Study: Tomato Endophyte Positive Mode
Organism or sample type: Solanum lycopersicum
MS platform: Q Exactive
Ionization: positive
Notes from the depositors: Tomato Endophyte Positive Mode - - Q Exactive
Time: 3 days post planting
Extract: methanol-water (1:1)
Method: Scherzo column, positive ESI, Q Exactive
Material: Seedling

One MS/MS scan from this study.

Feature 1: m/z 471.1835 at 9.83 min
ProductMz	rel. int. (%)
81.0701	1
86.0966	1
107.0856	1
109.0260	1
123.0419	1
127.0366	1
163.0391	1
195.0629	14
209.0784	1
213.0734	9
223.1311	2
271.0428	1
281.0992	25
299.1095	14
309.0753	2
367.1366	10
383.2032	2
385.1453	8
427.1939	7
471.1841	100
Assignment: Ion C20H32NaO11+, likely [M+Na]+ of C20H32O11; structure open. (p = 0.97).
Structure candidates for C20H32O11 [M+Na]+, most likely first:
CC(O)CC(=O)OC(C)CC(=O)OC(C)CC(=O)OC(C)CC(=O)OC(C)CC(=O)O: 0.48
something else: 0.52
